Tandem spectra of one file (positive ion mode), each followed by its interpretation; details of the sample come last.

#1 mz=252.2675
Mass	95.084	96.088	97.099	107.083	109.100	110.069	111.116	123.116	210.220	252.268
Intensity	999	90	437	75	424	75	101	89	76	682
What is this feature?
Composition C17H34N+; not identified further. Retention 259 s.
Peak assignments: 95.084 C7H11+; 97.099 C7H13+; 107.083 C8H11+; 109.100 C8H13+; 111.116 C8H15+; 123.116 C9H15+; 210.220 C14H28N+ (loss of C3H6); 252.268 precursor

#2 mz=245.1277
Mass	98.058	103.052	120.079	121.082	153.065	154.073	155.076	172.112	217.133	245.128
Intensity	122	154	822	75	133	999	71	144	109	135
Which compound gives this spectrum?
Composition C14H17N2O2+; not identified further. Class: Carboxylic acids and derivatives. Retention 264 s.
Peak assignments: 98.058 C5H8NO+; 103.052 C8H7+; 120.079 C8H10N+; 153.065 C7H9N2O2+ (loss of C7H8); 172.112 C12H14N+ (loss of C2H3NO2); 217.133 C13H17N2O+ (loss of CO); 245.128 precursor

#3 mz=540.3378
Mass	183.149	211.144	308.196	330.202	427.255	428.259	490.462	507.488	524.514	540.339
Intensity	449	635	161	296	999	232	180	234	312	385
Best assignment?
C26H46N5O7+; most likely C26H45N5O7 as [M+H]+. No structure assigned. Class: Polypeptides. Retention 274 s.
Peak assignments: 183.149 C10H19N2O+; 308.196 C16H26N3O3+; 540.339 precursor
Structure candidates for C26H45N5O7 [M+H]+, most likely first: CCC(C)C(N)C(=O)N1CCCC1C(=O)N1CCCC1C(=O)NC(CC(C)C)C(=O)NC(C(=O)O)C(C)O: 0.46; CCC(C)C(N)C(=O)N1CCCC1C(=O)N1CCCC1C(=O)NC(C(=O)NC(C(=O)O)C(C)O)C(C)CC (in silico): 0.04; CC(C)CC(N)C(=O)N1CCCC1C(=O)N1CCCC1C(=O)NC(CC(C)C)C(=O)NC(C(=O)O)C(C)O (in silico): 0.03; other: 0.47

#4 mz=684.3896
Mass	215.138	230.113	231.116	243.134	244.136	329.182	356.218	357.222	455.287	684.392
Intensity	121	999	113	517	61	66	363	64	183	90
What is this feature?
C31H54N7O10+; most likely C31H53N7O10 as [M+H]+. No structure assigned. Class: Carboxylic acids and derivatives. Retention 281 s.
Peak assignments: 215.138 C10H19N2O3+; 684.392 precursor

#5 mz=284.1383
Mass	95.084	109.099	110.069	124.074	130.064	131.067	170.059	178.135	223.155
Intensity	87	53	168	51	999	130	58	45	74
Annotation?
Tentative: cyclo(L-Trp-L-Pro) (C16H17N3O2, [M+H]+), O=C1NC(Cc2c[nH]c3ccccc23)C(=O)N2CCCC12, or a close isomer. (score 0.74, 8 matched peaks). Retention 288 s.
Peak assignments: 130.064 C9H8N+; 170.059 C11H8NO+

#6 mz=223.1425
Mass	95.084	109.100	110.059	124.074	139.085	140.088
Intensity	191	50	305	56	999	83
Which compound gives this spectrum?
Composition C12H19N2O2+; not identified further. Retention 293 s.
Peak assignments: 95.084 C7H11+; 109.100 C8H13+; 110.059 C6H8NO+; 124.074 C7H10NO+ (loss of C5H9NO); 139.085 C7H11N2O+ (loss of C5H8O)

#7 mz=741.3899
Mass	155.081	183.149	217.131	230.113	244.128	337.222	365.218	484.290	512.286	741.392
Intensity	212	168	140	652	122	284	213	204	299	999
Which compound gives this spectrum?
C36H53N8O9+; most likely C36H52N8O9 as [M+H]+. No structure assigned. Retention 297 s.
Peak assignments: 155.081 C7H11N2O2+; 183.149 C10H19N2O+; 217.131 C13H17N2O+; 741.392 precursor
Structure candidates for C36H52N8O9 [M+H]+, most likely first: CCC(C)C(NC(=O)C1CCCN1C(=O)CNC(=O)C1CCCN1C(=O)C(N)Cc1ccccc1)C(=O)N1CCCC1C(=O)NC(CC(N)=O)C(=O)O: 0.48; other: 0.52

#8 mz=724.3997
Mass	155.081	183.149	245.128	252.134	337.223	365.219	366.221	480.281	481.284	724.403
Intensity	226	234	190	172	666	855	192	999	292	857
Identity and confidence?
C37H54N7O8+; most likely C37H53N7O8 as [M+H]+. No structure assigned. Class: Polypeptides. Retention 325 s.
Peak assignments: 155.081 C7H11N2O2+; 183.149 C10H19N2O+; 724.403 precursor
Structure candidates for C37H53N7O8 [M+H]+, most likely first: CCC(C)C(NC(=O)C1CCCN1C(=O)CNC(=O)C1CCCN1C(=O)C(Cc1ccccc1)NC(=O)C1CCCN1)C(=O)N1CCCC1C(=O)O (in silico): 0.15; CC(C)CC(NC(=O)C1CCCN1C(=O)CNC(=O)C1CCCN1C(=O)C(Cc1ccccc1)NC(=O)C1CCCN1)C(=O)N1CCCC1C(=O)O (in silico): 0.03; other: 0.82

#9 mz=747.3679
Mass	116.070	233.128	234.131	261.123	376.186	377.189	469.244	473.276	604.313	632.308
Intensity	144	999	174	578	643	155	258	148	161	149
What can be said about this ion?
C39H51N6O9+; most likely C39H50N6O9 as [M+H]+. No structure assigned. Class: Polypeptides. Retention 370 s.
Peak assignments: 116.070 C5H10NO2+; 632.308 C34H42N5O7+
Structure candidates for C39H50N6O9 [M+H]+, most likely first: CC(C)CC(NC(=O)C(Cc1ccccc1)NC(=O)C1CCC(=O)N1)C(=O)N1CCCC1C(=O)NC(Cc1ccc(O)cc1)C(=O)N1CCCC1C(=O)O (in silico): 0.18; other: 0.82

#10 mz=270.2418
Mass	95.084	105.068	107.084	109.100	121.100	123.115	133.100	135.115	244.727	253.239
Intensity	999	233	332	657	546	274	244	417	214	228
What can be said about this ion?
Composition C16H32NO2+; not identified further. Retention 415 s.
Peak assignments: 95.084 C7H11+; 105.068 C8H9+; 107.084 C8H11+; 109.100 C8H13+; 121.100 C9H13+; 123.115 C9H15+; 133.100 C10H13+; 135.115 C10H15+

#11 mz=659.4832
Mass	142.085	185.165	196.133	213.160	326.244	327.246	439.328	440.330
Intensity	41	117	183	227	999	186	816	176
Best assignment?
C36H63N6O5+; most likely C36H62N6O5 as [M+H]+. No structure assigned. Class: Carboxylic acids and derivatives. Retention 445 s.
Peak assignments: 142.085 C7H12NO2+; 185.165 C10H21N2O+; 196.133 C11H18NO2+
Structure candidates for C36H62N6O5 [M+H]+, most likely first: Rhabdopeptide M, CNC(C(=O)NC(C(=O)N(C)C(C(=O)N(C)C(C(=O)NC(C(=O)NCCc1ccccc1)C(C)C)C(C)C)C(C)C)C(C)C)C(C)C: 0.24; Rhabdopeptide N, CNC(C(=O)NC(C(=O)N(C)C(C(=O)NC(C(=O)N(C)C(C(=O)NCCc1ccccc1)C(C)C)C(C)C)C(C)C)C(C)C)C(C)C: 0.04; CC(C)C(N)C(=O)N(C)C(C(=O)N(C)C(C(=O)N(C)C(C(=O)NC(C(=O)NCCc1ccccc1)C(C)C)C(C)C)C(C)C)C(C)C (in silico): 0.03; other: 0.69

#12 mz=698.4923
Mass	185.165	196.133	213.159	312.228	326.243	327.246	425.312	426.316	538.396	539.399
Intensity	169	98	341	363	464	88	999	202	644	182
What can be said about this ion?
C38H64N7O5+; most likely C38H63N7O5 as [M+H]+. No structure assigned. Class: Carboxylic acids and derivatives. Retention 452 s.
Peak assignments: 185.165 C10H21N2O+; 196.133 C11H18NO2+

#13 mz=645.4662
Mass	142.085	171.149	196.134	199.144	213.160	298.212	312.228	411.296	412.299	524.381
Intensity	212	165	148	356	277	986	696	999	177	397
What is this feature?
C35H61N6O5+; most likely C35H60N6O5 as [M+H]+. No structure assigned. Class: Carboxylic acids and derivatives. Retention 454 s.
Peak assignments: 142.085 C7H12NO2+; 171.149 C9H19N2O+

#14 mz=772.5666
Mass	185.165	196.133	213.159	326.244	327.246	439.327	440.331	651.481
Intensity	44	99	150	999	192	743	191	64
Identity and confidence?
C42H74N7O6+; most likely C42H73N7O6 as [M+H]+. No structure assigned. Class: Carboxylic acids and derivatives. Retention 492 s.
Peak assignments: 185.165 C10H21N2O+; 196.133 C11H18NO2+
Structure candidates for C42H73N7O6 [M+H]+, most likely first: Rhabdopeptide O, CNC(C(=O)NC(C(=O)N(C)C(C(=O)N(C)C(C(=O)NC(C(=O)N(C)C(C(=O)NCCc1ccccc1)C(C)C)C(C)C)C(C)C)C(C)C)C(C)C)C(C)C: 0.12; CNC(C(=O)NC(C(=O)N(C)C(C(=O)N(C)C(C(=O)N(C)C(C(=O)NC(C(=O)NCCc1ccccc1)C(C)C)C(C)C)C(C)C)C(C)C)C(C)C)C(C)C (in silico): 0.06; other: 0.82

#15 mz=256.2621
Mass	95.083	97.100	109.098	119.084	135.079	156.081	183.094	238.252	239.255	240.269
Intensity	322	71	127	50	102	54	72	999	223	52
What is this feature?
C16H34NO+; most likely C16H33NO as [M+H]+. No structure assigned. Retention 535 s.
Peak assignments: 95.083 C7H11+; 97.100 C7H13+; 109.098 C8H13+; 238.252 C16H32N+ (loss of H2O)

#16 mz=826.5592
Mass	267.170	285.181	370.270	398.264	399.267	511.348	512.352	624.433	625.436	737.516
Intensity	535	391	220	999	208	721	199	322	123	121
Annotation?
C41H76N7O10+; most likely C41H75N7O10 as [M+H]+. No structure assigned. Retention 543 s.
Peak assignments: 737.516 C38H69N6O8+ (loss of C3H7NO2)
Structure candidates for C41H75N7O10 [M+H]+, most likely first: Taxlllaid F, CC(C)CCCC(=O)NC(C(=O)NC(C)C(=O)NC(CC(C)C)C(=O)NC(CC(C)C)C(=O)NC(CC(C)C)C(=O)NC(CC(C)C)C(=O)NC(C)C(=O)O)C(C)O: 0.18; other: 0.82

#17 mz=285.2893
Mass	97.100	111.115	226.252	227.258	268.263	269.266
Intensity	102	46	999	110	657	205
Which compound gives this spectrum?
C17H37N2O+; most likely C17H36N2O as [M+H]+. No structure assigned. Retention 544 s.
Peak assignments: 97.100 C7H13+; 111.115 C8H15+; 226.252 C15H32N+ (loss of C2H5NO); 268.263 C17H34NO+ (loss of NH3)
Structure candidates for C17H36N2O [M+H]+, most likely first: CCCCCCCCCCCNCCCCNC(C)=O: 0.21; CC(=O)NCCCCCCCCCCCCCCCN (in silico): 0.04; other: 0.75

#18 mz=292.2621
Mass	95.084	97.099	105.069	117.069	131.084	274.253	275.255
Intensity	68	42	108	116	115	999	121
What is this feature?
C19H34NO+; most likely C19H33NO as [M+H]+. No structure assigned. Retention 553 s.
Peak assignments: 95.084 C7H11+; 97.099 C7H13+; 105.069 C8H9+; 117.069 C9H9+; 131.084 C10H11+; 274.253 C19H32N+ (loss of H2O)

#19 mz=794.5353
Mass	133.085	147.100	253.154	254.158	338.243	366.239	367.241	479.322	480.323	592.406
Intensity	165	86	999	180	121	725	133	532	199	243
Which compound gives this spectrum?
C40H72N7O9+; most likely C40H71N7O9 as [M+H]+. No structure assigned. Retention 556 s.
Peak assignments: 147.100 C7H15O3+

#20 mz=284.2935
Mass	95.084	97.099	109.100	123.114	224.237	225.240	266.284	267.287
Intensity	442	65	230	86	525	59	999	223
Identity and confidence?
C18H38NO+; most likely C18H37NO as [M+H]+. No structure assigned. Retention 601 s.
Peak assignments: 95.084 C7H11+; 97.099 C7H13+; 109.100 C8H13+; 123.114 C9H15+; 224.237 C15H30N+ (loss of C3H8O); 266.284 C18H36N+ (loss of H2O)

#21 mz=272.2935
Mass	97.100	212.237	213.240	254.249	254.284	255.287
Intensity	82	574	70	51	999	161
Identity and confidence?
C17H38NO+; most likely C17H37NO as [M+H]+. No structure assigned. Retention 611 s.
Peak assignments: 97.100 C7H13+; 212.237 C14H30N+ (loss of C3H8O); 254.284 C17H36N+ (loss of H2O)

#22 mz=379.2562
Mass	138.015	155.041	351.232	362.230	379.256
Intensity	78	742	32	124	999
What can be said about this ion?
C19H36N2NaO4+; most likely C19H36N2O4 as [M+Na]+. No structure assigned. Class: Carboxylic acids and derivatives. Retention 616 s.
Peak assignments: 138.015 C4H5NNaO3+; 155.041 C4H8N2NaO3+; 362.230 C19H33NNaO4+ (loss of NH3); 379.256 precursor
Structure candidates for C19H36N2O4 [M+Na]+, most likely first: 4-amino-4-oxo-2-(pentadecanoylamino)butanoic acid, CCCCCCCCCCCCCCC(=O)NC(CC(N)=O)C(=O)O (in silico): 0.09; other: 0.91

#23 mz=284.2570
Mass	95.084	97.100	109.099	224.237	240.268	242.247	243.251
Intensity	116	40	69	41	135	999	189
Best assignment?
Composition C17H34NO2+; not identified further. Retention 689 s.
Peak assignments: 95.084 C7H11+; 97.100 C7H13+; 109.099 C8H13+; 224.237 C15H30N+ (loss of C2H4O2); 240.268 C16H34N+ (loss of CO2); 242.247 C15H32NO+ (loss of C2H2O)

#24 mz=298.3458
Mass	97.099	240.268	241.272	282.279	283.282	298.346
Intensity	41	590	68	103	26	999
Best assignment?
Composition C20H44N+; not identified further. Class: Organonitrogen compounds. Retention 693 s.
Peak assignments: 97.099 C7H13+; 240.268 C16H34N+ (loss of C4H10); 298.346 precursor
Structure candidates, most likely first: Dymanthine, CCCCCCCCCCCCCCCCCCN(C)C as [M+H]+: 0.14; tributyl(octyl)azanium, CCCCCCCC[N+](CCCC)(CCCC)CCCC as [M]+: 0.03; other: 0.83

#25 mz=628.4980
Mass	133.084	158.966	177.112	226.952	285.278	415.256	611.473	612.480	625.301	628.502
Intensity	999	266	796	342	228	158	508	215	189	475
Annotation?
C32H70NO10+; most likely C32H66O10 as [M+NH4]+. No structure assigned. Class: Organooxygen compounds. Retention 762 s.
Peak assignments: 133.084 C6H13O3+; 177.112 C8H17O4+; 285.278 C18H37O2+; 611.473 C32H67O10+ (loss of NH3)
Structure candidates for C32H66O10 [M+NH4]+, most likely first: CCCCCCCCCCCCCCOCCOCCOCCOCCOCCOCCOCCOCCOCCO: 0.49; other: 0.51

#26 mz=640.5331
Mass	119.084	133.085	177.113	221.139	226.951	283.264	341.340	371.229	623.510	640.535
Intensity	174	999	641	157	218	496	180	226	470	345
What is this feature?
Composition C34H74NO9+; not identified further. Class: Organooxygen compounds. Retention 881 s.
Peak assignments: 119.084 C9H11+; 283.264 C18H35O2+; 341.340 C22H45O2+; 623.510 C34H71O9+ (loss of NH3); 640.535 precursor

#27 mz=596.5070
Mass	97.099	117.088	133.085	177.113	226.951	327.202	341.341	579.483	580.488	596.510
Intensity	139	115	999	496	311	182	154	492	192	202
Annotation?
Composition C32H70NO8+; not identified further. Retention 882 s.
Peak assignments: 97.099 C7H13+; 579.483 C32H67O8+ (loss of NH3); 596.510 precursor

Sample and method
Sample origin: Xenorhabdus
Acquired on: impact
Preparation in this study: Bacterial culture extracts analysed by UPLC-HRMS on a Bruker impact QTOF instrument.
Title: Xenorhabdus Photorhabdus GoetheUni
MassIVE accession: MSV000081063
